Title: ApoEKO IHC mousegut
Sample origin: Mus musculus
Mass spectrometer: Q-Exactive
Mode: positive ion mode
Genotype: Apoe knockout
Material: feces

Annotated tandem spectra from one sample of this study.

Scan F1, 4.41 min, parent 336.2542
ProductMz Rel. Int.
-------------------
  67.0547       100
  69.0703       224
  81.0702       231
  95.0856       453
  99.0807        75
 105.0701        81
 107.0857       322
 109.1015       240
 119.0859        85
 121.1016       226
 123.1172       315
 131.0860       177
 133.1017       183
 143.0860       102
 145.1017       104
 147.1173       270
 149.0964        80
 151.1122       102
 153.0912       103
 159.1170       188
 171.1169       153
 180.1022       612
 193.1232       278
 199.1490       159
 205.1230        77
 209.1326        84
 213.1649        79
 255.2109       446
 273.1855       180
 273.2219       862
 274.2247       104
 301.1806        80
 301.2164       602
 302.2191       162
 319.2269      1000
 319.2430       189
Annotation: The ion is C20H34NO3+. Likely class: Prenol lipids.
Assigned peaks: 67.0547: C5H7+; 69.0703: C5H9+; 81.0702: C6H9+; 95.0856: C7H11+; 99.0807: C6H11O+; 105.0701: C8H9+; 107.0857: C8H11+; 109.1015: C8H13+; 119.0859: C9H11+; 121.1016: C9H13+; 123.1172: C9H15+; 131.0860: C10H11+; 133.1017: C10H13+; 143.0860: C11H11+; 145.1017: C11H13+; 147.1173: C11H15+; 149.0964: C10H13O+; 151.1122: C10H15O+; 153.0912: C9H13O2+; 159.1170: C12H15+; 171.1169: C13H15+; 180.1022: C10H14NO2+; 193.1232: C12H17O2+; 205.1230: C13H17O2+; 255.2109: C19H27+ (loss of CH7NO3); 273.1855: C18H25O2+ (loss of C2H9NO); 273.2219: C19H29O+ (loss of CH5NO2); 301.2164: C20H29O2+ (loss of H2O + NH3); 319.2269: C20H31O3+ (loss of NH3)

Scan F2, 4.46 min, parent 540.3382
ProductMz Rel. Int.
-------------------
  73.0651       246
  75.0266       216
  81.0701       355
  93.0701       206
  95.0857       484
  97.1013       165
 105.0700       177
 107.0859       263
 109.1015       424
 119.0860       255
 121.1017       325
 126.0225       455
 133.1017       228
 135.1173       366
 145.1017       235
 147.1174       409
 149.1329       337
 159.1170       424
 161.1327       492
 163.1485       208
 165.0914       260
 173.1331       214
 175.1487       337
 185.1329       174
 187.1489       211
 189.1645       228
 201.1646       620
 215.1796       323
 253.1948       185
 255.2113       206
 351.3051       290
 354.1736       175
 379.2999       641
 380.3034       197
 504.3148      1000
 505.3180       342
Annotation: The ion is C29H50NO6S+. Another ion of the same compound would help confirm this.
Assigned peaks: 73.0651: C4H9O+; 75.0266: C3H7S+; 81.0701: C6H9+; 93.0701: C7H9+; 95.0857: C7H11+; 97.1013: C7H13+; 105.0700: C8H9+; 107.0859: C8H11+; 109.1015: C8H13+; 119.0860: C9H11+; 121.1017: C9H13+; 126.0225: C2H8NO3S+; 133.1017: C10H13+; 135.1173: C10H15+; 145.1017: C11H13+; 147.1174: C11H15+; 149.1329: C11H17+; 159.1170: C12H15+; 161.1327: C12H17+; 163.1485: C12H19+; 165.0914: C10H13O2+; 173.1331: C13H17+; 175.1487: C13H19+; 185.1329: C14H17+; 187.1489: C14H19+; 189.1645: C14H21+; 201.1646: C15H21+; 215.1796: C16H23+; 253.1948: C19H25+; 255.2113: C19H27+; 351.3051: C26H39+; 354.1736: C18H28NO4S+; 379.2999: C27H39O+; 504.3148: C29H46NO4S+ (loss of 2 H2O)

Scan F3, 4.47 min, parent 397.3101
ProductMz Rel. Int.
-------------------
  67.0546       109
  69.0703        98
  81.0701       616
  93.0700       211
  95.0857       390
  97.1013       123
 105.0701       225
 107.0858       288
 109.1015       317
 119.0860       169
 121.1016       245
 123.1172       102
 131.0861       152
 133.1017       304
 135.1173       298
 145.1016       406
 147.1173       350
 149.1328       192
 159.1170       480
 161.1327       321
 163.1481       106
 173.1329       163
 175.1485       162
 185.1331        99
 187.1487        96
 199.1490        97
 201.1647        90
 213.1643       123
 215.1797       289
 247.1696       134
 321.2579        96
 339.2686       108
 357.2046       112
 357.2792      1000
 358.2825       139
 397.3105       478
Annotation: The ion is C27H41O2+. Likely class: Steroids and steroid derivatives.
Candidates, with the chance of each: 3beta,7alpha-Dihydroxy-5-cholestenoate, CC(CCCC(C)C1CCC2C3C(O)C=C4CC(O)CCC4(C)C3CCC12C)C(=O)O as [M+H-2H2O]+ 0.22; CC(CCCC(C)C1CCC2C3C=CC4=CC(O)CCC4(C)C3CCC12C)C(=O)O as [M+H-H2O]+ 0.04; 3beta,4beta-dihydroxycholest-5-en-26-oate, CC(CCCC(C)C1CCC2C3CC=C4C(O)C(O)CCC4(C)C3CCC12C)C(=O)O as [M+H-2H2O]+ 0.04; other 0.70
Assigned peaks: 67.0546: C5H7+; 69.0703: C5H9+; 81.0701: C6H9+; 93.0700: C7H9+; 95.0857: C7H11+; 97.1013: C7H13+; 105.0701: C8H9+; 107.0858: C8H11+; 109.1015: C8H13+; 119.0860: C9H11+; 121.1016: C9H13+; 123.1172: C9H15+; 131.0861: C10H11+; 133.1017: C10H13+; 135.1173: C10H15+; 145.1016: C11H13+; 147.1173: C11H15+; 149.1328: C11H17+; 159.1170: C12H15+; 161.1327: C12H17+; 163.1481: C12H19+; 173.1329: C13H17+; 175.1485: C13H19+; 185.1331: C14H17+; 187.1487: C14H19+; 199.1490: C15H19+; 201.1647: C15H21+; 213.1643: C16H21+; 215.1797: C16H23+; 247.1696: C16H23O2+; 321.2579: C24H33+ (loss of C3H8O2); 339.2686: C24H35O+ (loss of C3H6O); 357.2792: C24H37O2+ (loss of C3H4); 397.3105: C27H41O2+ precursor

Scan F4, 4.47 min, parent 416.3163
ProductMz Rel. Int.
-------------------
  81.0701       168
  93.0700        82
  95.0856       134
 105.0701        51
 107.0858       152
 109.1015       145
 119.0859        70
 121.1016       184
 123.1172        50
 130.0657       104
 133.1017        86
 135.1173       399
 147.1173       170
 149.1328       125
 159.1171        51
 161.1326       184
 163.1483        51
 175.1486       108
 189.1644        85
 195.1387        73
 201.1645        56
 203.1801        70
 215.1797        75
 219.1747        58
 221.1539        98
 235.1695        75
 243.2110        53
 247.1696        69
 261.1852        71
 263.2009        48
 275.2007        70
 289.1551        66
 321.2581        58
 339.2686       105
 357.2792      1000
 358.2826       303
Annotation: The ion is C26H42NO3+. Likely class: Steroids and steroid derivatives.
Assigned peaks: 81.0701: C6H9+; 93.0700: C7H9+; 95.0856: C7H11+; 105.0701: C8H9+; 107.0858: C8H11+; 109.1015: C8H13+; 119.0859: C9H11+; 121.1016: C9H13+; 123.1172: C9H15+; 130.0657: C9H8N+; 133.1017: C10H13+; 135.1173: C10H15+; 147.1173: C11H15+; 149.1328: C11H17+; 159.1171: C12H15+; 161.1326: C12H17+; 163.1483: C12H19+; 175.1486: C13H19+; 189.1644: C14H21+; 195.1387: C12H19O2+; 201.1645: C15H21+; 203.1801: C15H23+; 215.1797: C16H23+; 219.1747: C15H23O+; 221.1539: C14H21O2+; 235.1695: C15H23O2+; 243.2110: C18H27+; 247.1696: C16H23O2+; 261.1852: C17H25O2+; 263.2009: C17H27O2+; 275.2007: C18H27O2+; 321.2581: C24H33+ (loss of C2H9NO3); 339.2686: C24H35O+ (loss of C2H7NO2); 357.2792: C24H37O2+ (loss of C2H5NO)

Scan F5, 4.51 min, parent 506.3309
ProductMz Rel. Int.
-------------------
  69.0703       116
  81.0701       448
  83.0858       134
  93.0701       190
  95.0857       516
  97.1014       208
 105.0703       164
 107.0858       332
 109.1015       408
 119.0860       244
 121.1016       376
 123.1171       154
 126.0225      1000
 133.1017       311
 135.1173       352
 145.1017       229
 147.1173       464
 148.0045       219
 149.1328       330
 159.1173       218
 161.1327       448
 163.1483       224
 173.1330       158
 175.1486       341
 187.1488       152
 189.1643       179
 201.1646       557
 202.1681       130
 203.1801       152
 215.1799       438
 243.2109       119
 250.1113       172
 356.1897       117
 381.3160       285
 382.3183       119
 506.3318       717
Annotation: The ion is C29H48NO4S+. Likely class: Steroids and steroid derivatives.
Assigned peaks: 69.0703: C5H9+; 81.0701: C6H9+; 83.0858: C6H11+; 93.0701: C7H9+; 95.0857: C7H11+; 97.1014: C7H13+; 105.0703: C8H9+; 107.0858: C8H11+; 109.1015: C8H13+; 119.0860: C9H11+; 121.1016: C9H13+; 123.1171: C9H15+; 126.0225: C2H8NO3S+; 133.1017: C10H13+; 135.1173: C10H15+; 145.1017: C11H13+; 147.1173: C11H15+; 149.1328: C11H17+; 159.1173: C12H15+; 161.1327: C12H17+; 163.1483: C12H19+; 173.1330: C13H17+; 175.1486: C13H19+; 187.1488: C14H19+; 189.1643: C14H21+; 201.1646: C15H21+; 203.1801: C15H23+; 215.1799: C16H23+; 243.2109: C18H27+; 250.1113: C10H20NO4S+; 356.1897: C18H30NO4S+; 381.3160: C27H41O+; 506.3318: C29H48NO4S+ precursor

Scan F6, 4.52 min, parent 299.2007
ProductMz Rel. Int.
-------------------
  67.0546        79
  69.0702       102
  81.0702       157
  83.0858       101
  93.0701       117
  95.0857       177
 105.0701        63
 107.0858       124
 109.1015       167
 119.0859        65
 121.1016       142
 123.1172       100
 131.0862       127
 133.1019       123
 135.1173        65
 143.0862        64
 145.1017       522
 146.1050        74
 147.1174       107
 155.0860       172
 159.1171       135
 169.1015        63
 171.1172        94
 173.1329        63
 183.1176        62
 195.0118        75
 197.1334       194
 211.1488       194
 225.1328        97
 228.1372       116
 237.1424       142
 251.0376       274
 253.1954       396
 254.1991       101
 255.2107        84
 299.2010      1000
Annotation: The ion is C20H27O2+.
Candidates, with the chance of each: CC(C)(O)c1ccc2c(c1)CCC1C(C)(C(=O)O)CCCC21C as [M+H-H2O]+ 0.20; CC(C)c1ccc2c(c1)C(O)CC1C(C)(C(=O)O)CCCC21C as [M+H-H2O]+ 0.07; CC(C)c1ccc2c(c1)CC=C1C(C)(C(=O)O)CCCC12C as [M+H]+ 0.07; other 0.66
Assigned peaks: 67.0546: C5H7+; 69.0702: C5H9+; 81.0702: C6H9+; 83.0858: C6H11+; 93.0701: C7H9+; 95.0857: C7H11+; 105.0701: C8H9+; 107.0858: C8H11+; 109.1015: C8H13+; 119.0859: C9H11+; 121.1016: C9H13+; 123.1172: C9H15+; 131.0862: C10H11+; 133.1019: C10H13+; 135.1173: C10H15+; 143.0862: C11H11+; 145.1017: C11H13+; 147.1174: C11H15+; 155.0860: C12H11+; 159.1171: C12H15+; 169.1015: C13H13+; 171.1172: C13H15+; 173.1329: C13H17+; 183.1176: C14H15+; 197.1334: C15H17+; 211.1488: C16H19+ (loss of C4H8O2); 253.1954: C19H25+ (loss of CH2O2); 255.2107: C19H27+ (loss of CO2); 299.2010: C20H27O2+ precursor

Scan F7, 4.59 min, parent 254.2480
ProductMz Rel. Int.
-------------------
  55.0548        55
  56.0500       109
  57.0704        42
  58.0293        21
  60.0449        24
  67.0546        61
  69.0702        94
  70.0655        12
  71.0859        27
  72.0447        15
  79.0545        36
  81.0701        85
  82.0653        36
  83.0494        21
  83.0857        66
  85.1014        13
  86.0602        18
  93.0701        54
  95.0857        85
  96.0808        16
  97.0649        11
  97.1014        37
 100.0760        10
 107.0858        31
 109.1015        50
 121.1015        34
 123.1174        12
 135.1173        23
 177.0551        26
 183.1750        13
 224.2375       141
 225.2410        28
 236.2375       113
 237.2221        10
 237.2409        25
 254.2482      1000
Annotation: The ion is C16H32NO+.
Assigned peaks: 55.0548: C4H7+; 56.0500: C3H6N+; 57.0704: C4H9+; 58.0293: C2H4NO+; 60.0449: C2H6NO+; 67.0546: C5H7+; 69.0702: C5H9+; 70.0655: C4H8N+; 71.0859: C5H11+; 72.0447: C3H6NO+; 79.0545: C6H7+; 81.0701: C6H9+; 82.0653: C5H8N+; 83.0494: C5H7O+; 83.0857: C6H11+; 85.1014: C6H13+; 86.0602: C4H8NO+; 93.0701: C7H9+; 95.0857: C7H11+; 96.0808: C6H10N+; 97.0649: C6H9O+; 97.1014: C7H13+; 100.0760: C5H10NO+; 107.0858: C8H11+; 109.1015: C8H13+; 121.1015: C9H13+; 123.1174: C9H15+; 135.1173: C10H15+; 183.1750: C12H23O+ (loss of C4H9N); 224.2375: C15H30N+ (loss of CH2O); 236.2375: C16H30N+ (loss of H2O); 237.2221: C16H29O+ (loss of NH3); 254.2482: C16H32NO+ precursor

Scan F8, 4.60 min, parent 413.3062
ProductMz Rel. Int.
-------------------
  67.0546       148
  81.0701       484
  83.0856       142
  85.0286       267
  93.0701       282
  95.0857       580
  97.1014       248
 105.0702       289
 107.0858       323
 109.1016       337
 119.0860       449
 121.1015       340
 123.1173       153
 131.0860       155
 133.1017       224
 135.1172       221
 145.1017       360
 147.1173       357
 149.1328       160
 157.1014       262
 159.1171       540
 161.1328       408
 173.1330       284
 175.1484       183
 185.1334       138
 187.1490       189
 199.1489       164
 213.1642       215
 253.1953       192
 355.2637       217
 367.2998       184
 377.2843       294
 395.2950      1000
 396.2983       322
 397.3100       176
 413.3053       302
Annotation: Level 3: related to the [M+H-H2O]+ ion of 9-acetyl-17-hydroxy-10,14-dimethyl-20-oxahexacyclo[11.9.0.0<2,10>.0<4,9>.0<14, 19>.0<19,21>]docosane, CC(=O)C12CCCCC1CC1C3CC4OC45CC(O)CCC5(C)C3CCC12C, with +C2H4O (+44.0262 Da). That gives C27H41O3+. The scaffold is a hypothesis.
Assigned peaks: 67.0546: C5H7+; 81.0701: C6H9+; 93.0701: C7H9+; 95.0857: C7H11+; 105.0702: C8H9+; 107.0858: C8H11+; 109.1016: C8H13+; 119.0860: C9H11+; 121.1015: C9H13+; 131.0860: C10H11+; 133.1017: C10H13+; 135.1172: C10H15+; 145.1017: C11H13+; 147.1173: C11H15+; 149.1328: C11H17+; 157.1014: C12H13+; 159.1171: C12H15+; 161.1328: C12H17+; 173.1330: C13H17+; 175.1484: C13H19+; 185.1334: C14H17+; 187.1490: C14H19+; 199.1489: C15H19+; 213.1642: C16H21+; 377.2843: C27H37O+ (loss of 2 H2O); 395.2950: C27H39O2+ (loss of H2O); 413.3053: C27H41O3+ precursor

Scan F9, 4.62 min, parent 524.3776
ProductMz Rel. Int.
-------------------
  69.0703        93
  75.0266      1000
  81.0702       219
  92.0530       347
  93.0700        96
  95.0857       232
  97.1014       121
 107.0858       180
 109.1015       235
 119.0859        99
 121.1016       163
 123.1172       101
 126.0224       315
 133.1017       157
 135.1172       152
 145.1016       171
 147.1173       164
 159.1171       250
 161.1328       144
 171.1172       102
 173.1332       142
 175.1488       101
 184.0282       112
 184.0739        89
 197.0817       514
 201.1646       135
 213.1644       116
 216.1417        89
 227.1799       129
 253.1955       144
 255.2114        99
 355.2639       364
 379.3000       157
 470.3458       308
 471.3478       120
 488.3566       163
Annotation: Best formula C30H53NO4S as [M+H]+; not identified further.
Assigned peaks: 69.0703: C5H9+; 75.0266: C3H7S+; 81.0702: C6H9+; 92.0530: C3H10NS+; 93.0700: C7H9+; 95.0857: C7H11+; 97.1014: C7H13+; 107.0858: C8H11+; 109.1015: C8H13+; 119.0859: C9H11+; 121.1016: C9H13+; 123.1172: C9H15+; 126.0224: C2H8NO3S+; 133.1017: C10H13+; 135.1172: C10H15+; 145.1016: C11H13+; 147.1173: C11H15+; 159.1171: C12H15+; 161.1328: C12H17+; 171.1172: C13H15+; 173.1332: C13H17+; 175.1488: C13H19+; 197.0817: C10H13O4+; 201.1646: C15H21+; 213.1644: C16H21+; 216.1417: C11H22NOS+; 227.1799: C17H23+; 253.1955: C19H25+; 255.2114: C19H27+; 379.3000: C27H39O+; 470.3458: C30H48NOS+ (loss of 3 H2O); 488.3566: C30H50NO2S+ (loss of 2 H2O)

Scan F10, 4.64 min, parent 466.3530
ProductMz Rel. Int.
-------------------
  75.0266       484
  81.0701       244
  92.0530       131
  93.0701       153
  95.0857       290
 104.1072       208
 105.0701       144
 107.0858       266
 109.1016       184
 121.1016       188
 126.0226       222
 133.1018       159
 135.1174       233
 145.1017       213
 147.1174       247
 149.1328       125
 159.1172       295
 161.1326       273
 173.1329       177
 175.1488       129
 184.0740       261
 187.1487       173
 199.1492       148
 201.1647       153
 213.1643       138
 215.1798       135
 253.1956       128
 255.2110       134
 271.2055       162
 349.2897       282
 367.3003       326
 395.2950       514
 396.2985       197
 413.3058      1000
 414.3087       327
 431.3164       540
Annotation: The ion is C27H48NO5+. Likely class: Steroids and steroid derivatives.
Assigned peaks: 81.0701: C6H9+; 93.0701: C7H9+; 95.0857: C7H11+; 105.0701: C8H9+; 107.0858: C8H11+; 109.1016: C8H13+; 121.1016: C9H13+; 133.1018: C10H13+; 135.1174: C10H15+; 145.1017: C11H13+; 147.1174: C11H15+; 149.1328: C11H17+; 159.1172: C12H15+; 161.1326: C12H17+; 173.1329: C13H17+; 175.1488: C13H19+; 184.0740: C9H12O4+•; 187.1487: C14H19+; 199.1492: C15H19+; 201.1647: C15H21+; 213.1643: C16H21+; 215.1798: C16H23+; 253.1956: C19H25+; 255.2110: C19H27+; 349.2897: C26H37+; 367.3003: C26H39O+ (loss of CH9NO4); 395.2950: C27H39O2+ (loss of H9NO3); 413.3058: C27H41O3+ (loss of 2 H2O + NH3); 431.3164: C27H43O4+ (loss of H2O + NH3)

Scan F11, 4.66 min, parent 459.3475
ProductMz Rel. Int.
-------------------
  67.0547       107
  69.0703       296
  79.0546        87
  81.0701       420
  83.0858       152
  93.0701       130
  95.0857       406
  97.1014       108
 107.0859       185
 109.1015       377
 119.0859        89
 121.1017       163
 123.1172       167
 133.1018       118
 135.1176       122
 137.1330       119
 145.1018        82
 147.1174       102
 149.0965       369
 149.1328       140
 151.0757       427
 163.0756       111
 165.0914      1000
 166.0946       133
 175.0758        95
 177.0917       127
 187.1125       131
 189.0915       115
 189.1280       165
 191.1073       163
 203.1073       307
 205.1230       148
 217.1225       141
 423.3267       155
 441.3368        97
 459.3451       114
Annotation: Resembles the [M+H]+ spectrum of Ergosterol peroxide (CC(C)C(C)C=CC(C)C1CCC2C1(C)CCC1C23C=CC2(CC(O)CCC12C)OO3, m/z 429.3363); the precursor differs by +CH2O. Likely C29H46O4, observed as [M+H]+. The link is tentative.
Assigned peaks: 67.0547: C5H7+; 69.0703: C5H9+; 79.0546: C6H7+; 81.0701: C6H9+; 83.0858: C6H11+; 93.0701: C7H9+; 95.0857: C7H11+; 97.1014: C7H13+; 107.0859: C8H11+; 109.1015: C8H13+; 119.0859: C9H11+; 121.1017: C9H13+; 123.1172: C9H15+; 133.1018: C10H13+; 135.1176: C10H15+; 137.1330: C10H17+; 145.1018: C11H13+; 147.1174: C11H15+; 149.0965: C10H13O+; 149.1328: C11H17+; 151.0757: C9H11O2+; 165.0914: C10H13O2+; 187.1125: C13H15O+; 189.1280: C13H17O+; 191.1073: C12H15O2+; 203.1073: C13H15O2+; 205.1230: C13H17O2+; 217.1225: C14H17O2+; 423.3267: C29H43O2+ (loss of 2 H2O); 441.3368: C29H45O3+ (loss of H2O); 459.3451: C29H47O4+ precursor

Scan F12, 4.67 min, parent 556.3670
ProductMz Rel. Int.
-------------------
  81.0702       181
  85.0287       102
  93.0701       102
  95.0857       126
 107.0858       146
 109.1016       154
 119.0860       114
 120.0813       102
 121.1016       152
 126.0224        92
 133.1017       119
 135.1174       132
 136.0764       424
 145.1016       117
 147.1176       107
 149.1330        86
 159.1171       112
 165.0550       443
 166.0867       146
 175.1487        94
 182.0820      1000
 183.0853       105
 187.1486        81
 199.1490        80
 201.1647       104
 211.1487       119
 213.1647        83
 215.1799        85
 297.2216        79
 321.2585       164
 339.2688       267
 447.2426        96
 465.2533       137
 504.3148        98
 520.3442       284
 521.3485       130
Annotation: [M+H]+ of C33H49NO6: Tyr-DCA, CC(CCC(=O)NC(Cc1ccc(O)cc1)C(=O)O)C1CCC2C3CCC4CC(O)CCC4(C)C3CC(O)C12C, or an isomer much like it. Likely class: Steroids and steroid derivatives.
Candidates for C33H49NO6 [M+H]+, with the chance of each: Tyr-DCA, CC(CCC(=O)NC(Cc1ccc(O)cc1)C(=O)O)C1CCC2C3CCC4CC(O)CCC4(C)C3CC(O)C12C 0.43; Tyr-CDCA, CC(CCC(=O)NC(Cc1ccc(O)cc1)C(=O)O)C1CCC2C3C(O)CC4CC(O)CCC4(C)C3CCC12C 0.08; other 0.49
Assigned peaks: 81.0702: C6H9+; 85.0287: C4H5O2+; 93.0701: C7H9+; 95.0857: C7H11+; 107.0858: C8H11+; 109.1016: C8H13+; 119.0860: C9H11+; 120.0813: C8H10N+; 121.1016: C9H13+; 133.1017: C10H13+; 135.1174: C10H15+; 136.0764: C8H10NO+; 145.1016: C11H13+; 147.1176: C11H15+; 149.1330: C11H17+; 159.1171: C12H15+; 165.0550: C9H9O3+; 166.0867: C9H12NO2+; 175.1487: C13H19+; 182.0820: C9H12NO3+; 187.1486: C14H19+; 199.1490: C15H19+; 201.1647: C15H21+; 211.1487: C16H19+; 213.1647: C16H21+; 215.1799: C16H23+; 297.2216: C21H29O+; 321.2585: C24H33+; 339.2688: C24H35O+; 520.3442: C33H46NO4+ (loss of 2 H2O)

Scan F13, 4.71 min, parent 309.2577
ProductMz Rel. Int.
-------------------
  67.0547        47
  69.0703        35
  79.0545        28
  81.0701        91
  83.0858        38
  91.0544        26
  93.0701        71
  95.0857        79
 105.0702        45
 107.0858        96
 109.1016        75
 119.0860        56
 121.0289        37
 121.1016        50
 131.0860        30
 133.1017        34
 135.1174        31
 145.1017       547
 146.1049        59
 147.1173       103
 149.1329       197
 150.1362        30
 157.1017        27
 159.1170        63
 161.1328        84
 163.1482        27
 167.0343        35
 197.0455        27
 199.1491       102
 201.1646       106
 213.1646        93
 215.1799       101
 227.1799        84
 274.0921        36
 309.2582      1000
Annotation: The ion is C23H33+. May be an in-source fragment.
Assigned peaks: 67.0547: C5H7+; 69.0703: C5H9+; 79.0545: C6H7+; 81.0701: C6H9+; 83.0858: C6H11+; 91.0544: C7H7+; 93.0701: C7H9+; 95.0857: C7H11+; 105.0702: C8H9+; 107.0858: C8H11+; 109.1016: C8H13+; 119.0860: C9H11+; 121.1016: C9H13+; 131.0860: C10H11+; 133.1017: C10H13+; 135.1174: C10H15+; 145.1017: C11H13+; 147.1173: C11H15+; 149.1329: C11H17+; 157.1017: C12H13+; 159.1170: C12H15+; 161.1328: C12H17+; 163.1482: C12H19+; 199.1491: C15H19+; 201.1646: C15H21+; 213.1646: C16H21+ (loss of C7H12); 215.1799: C16H23+ (loss of C7H10); 227.1799: C17H23+ (loss of C6H10); 309.2582: C23H33+ precursor

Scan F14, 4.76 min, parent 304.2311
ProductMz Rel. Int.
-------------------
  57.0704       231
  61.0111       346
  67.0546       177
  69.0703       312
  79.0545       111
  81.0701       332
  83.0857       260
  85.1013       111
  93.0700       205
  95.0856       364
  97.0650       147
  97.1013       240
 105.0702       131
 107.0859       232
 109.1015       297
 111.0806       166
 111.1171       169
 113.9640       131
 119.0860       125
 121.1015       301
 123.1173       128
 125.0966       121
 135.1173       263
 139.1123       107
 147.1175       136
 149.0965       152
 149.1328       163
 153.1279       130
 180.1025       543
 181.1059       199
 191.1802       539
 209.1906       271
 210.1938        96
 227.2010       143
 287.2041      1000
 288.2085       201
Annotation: The ion is C16H34NO2S+.
Assigned peaks: 57.0704: C4H9+; 61.0111: C2H5S+; 67.0546: C5H7+; 69.0703: C5H9+; 79.0545: C6H7+; 81.0701: C6H9+; 83.0857: C6H11+; 85.1013: C6H13+; 93.0700: C7H9+; 95.0856: C7H11+; 97.0650: C6H9O+; 97.1013: C7H13+; 105.0702: C8H9+; 107.0859: C8H11+; 109.1015: C8H13+; 111.0806: C7H11O+; 111.1171: C8H15+; 119.0860: C9H11+; 121.1015: C9H13+; 123.1173: C9H15+; 125.0966: C8H13O+; 135.1173: C10H15+; 139.1123: C9H15O+; 147.1175: C11H15+; 149.0965: C10H13O+; 149.1328: C11H17+; 153.1279: C10H17O+; 191.1802: C14H23+; 209.1906: C14H25O+ (loss of C2H9NOS); 227.2010: C14H27O2+ (loss of C2H7NS); 287.2041: C16H31O2S+ (loss of NH3)

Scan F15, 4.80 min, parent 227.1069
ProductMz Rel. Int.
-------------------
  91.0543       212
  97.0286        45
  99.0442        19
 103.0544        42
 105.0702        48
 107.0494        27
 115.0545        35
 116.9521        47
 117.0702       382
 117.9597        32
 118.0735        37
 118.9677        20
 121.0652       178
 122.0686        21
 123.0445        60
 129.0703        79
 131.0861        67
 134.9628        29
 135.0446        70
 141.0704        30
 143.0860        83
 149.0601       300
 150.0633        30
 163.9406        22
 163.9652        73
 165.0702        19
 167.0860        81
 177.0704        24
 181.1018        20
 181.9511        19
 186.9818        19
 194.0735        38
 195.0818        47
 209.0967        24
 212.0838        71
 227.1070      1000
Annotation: The ion is C15H15O2+.
Assigned peaks: 91.0543: C7H7+; 97.0286: C5H5O2+; 99.0442: C5H7O2+; 103.0544: C8H7+; 105.0702: C8H9+; 107.0494: C7H7O+; 115.0545: C9H7+; 117.0702: C9H9+; 121.0652: C8H9O+; 123.0445: C7H7O2+; 129.0703: C10H9+ (loss of C5H6O2); 131.0861: C10H11+ (loss of C5H4O2); 135.0446: C8H7O2+ (loss of C7H8); 141.0704: C11H9+ (loss of C4H6O2); 143.0860: C11H11+ (loss of C4H4O2); 149.0601: C9H9O2+ (loss of C6H6); 165.0702: C13H9+ (loss of C2H6O2); 167.0860: C13H11+ (loss of C2H4O2); 177.0704: C14H9+ (loss of CH6O2); 181.1018: C14H13+ (loss of CH2O2); 195.0818: C14H11O+ (loss of CH4O); 209.0967: C15H13O+ (loss of H2O); 212.0838: C14H12O2+•; 227.1070: C15H15O2+ precursor

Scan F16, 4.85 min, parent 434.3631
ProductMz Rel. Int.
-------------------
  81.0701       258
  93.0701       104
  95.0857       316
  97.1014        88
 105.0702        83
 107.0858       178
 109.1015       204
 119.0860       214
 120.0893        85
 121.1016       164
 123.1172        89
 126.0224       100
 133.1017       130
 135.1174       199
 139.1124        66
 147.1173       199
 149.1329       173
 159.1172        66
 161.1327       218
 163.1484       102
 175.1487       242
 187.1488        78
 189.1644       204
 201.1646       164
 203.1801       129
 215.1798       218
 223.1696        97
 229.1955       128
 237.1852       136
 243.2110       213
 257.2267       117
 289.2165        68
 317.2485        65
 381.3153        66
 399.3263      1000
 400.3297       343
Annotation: The ion is C27H48NO3+. Likely class: Steroids and steroid derivatives.
Candidates for C27H44O3 [M+NH4]+, with the chance of each: 3-hydroxy-5-cholestenoic acid, CC(CCCC(C)C1CCC2C3CC=C4CC(O)CCC4(C)C3CCC12C)C(=O)O 0.30; other 0.70
Assigned peaks: 81.0701: C6H9+; 93.0701: C7H9+; 95.0857: C7H11+; 97.1014: C7H13+; 105.0702: C8H9+; 107.0858: C8H11+; 109.1015: C8H13+; 119.0860: C9H11+; 121.1016: C9H13+; 123.1172: C9H15+; 133.1017: C10H13+; 135.1174: C10H15+; 139.1124: C9H15O+; 147.1173: C11H15+; 149.1329: C11H17+; 159.1172: C12H15+; 161.1327: C12H17+; 163.1484: C12H19+; 175.1487: C13H19+; 187.1488: C14H19+; 189.1644: C14H21+; 201.1646: C15H21+; 203.1801: C15H23+; 215.1798: C16H23+; 223.1696: C14H23O2+; 229.1955: C17H25+; 237.1852: C15H25O2+; 243.2110: C18H27+; 257.2267: C19H29+; 289.2165: C19H29O2+; 317.2485: C21H33O2+; 381.3153: C27H41O+ (loss of 2 H2O + NH3); 399.3263: C27H43O2+ (loss of H2O + NH3)

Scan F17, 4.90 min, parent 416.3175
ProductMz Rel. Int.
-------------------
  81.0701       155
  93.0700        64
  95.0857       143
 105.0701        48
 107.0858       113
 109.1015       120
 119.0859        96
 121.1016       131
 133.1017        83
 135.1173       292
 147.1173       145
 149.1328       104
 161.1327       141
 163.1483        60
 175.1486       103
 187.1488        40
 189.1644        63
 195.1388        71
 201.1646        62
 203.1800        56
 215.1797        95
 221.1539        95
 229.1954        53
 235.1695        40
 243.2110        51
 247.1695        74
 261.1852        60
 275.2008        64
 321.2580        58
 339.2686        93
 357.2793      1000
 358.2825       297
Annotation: The ion is C26H42NO3+. Likely class: Steroids and steroid derivatives.
Assigned peaks: 81.0701: C6H9+; 93.0700: C7H9+; 95.0857: C7H11+; 105.0701: C8H9+; 107.0858: C8H11+; 109.1015: C8H13+; 119.0859: C9H11+; 121.1016: C9H13+; 133.1017: C10H13+; 135.1173: C10H15+; 147.1173: C11H15+; 149.1328: C11H17+; 161.1327: C12H17+; 163.1483: C12H19+; 175.1486: C13H19+; 187.1488: C14H19+; 189.1644: C14H21+; 195.1388: C12H19O2+; 201.1646: C15H21+; 203.1800: C15H23+; 215.1797: C16H23+; 221.1539: C14H21O2+; 229.1954: C17H25+; 235.1695: C15H23O2+; 243.2110: C18H27+; 247.1695: C16H23O2+; 261.1852: C17H25O2+; 275.2008: C18H27O2+; 321.2580: C24H33+ (loss of C2H9NO3); 339.2686: C24H35O+ (loss of C2H7NO2); 357.2793: C24H37O2+ (loss of C2H5NO)

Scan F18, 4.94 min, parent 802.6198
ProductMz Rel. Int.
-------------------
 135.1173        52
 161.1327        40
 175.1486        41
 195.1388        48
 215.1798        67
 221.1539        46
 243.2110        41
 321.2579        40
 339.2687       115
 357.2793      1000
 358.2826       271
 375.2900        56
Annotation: The ion is C48H84NO8+. Another ion of the same compound would help confirm this.
Assigned peaks: 135.1173: C10H15+; 161.1327: C12H17+; 175.1486: C13H19+; 195.1388: C12H19O2+; 215.1798: C16H23+; 221.1539: C14H21O2+; 243.2110: C18H27+; 321.2579: C24H33+; 339.2687: C24H35O+; 357.2793: C24H37O2+; 375.2900: C24H39O3+
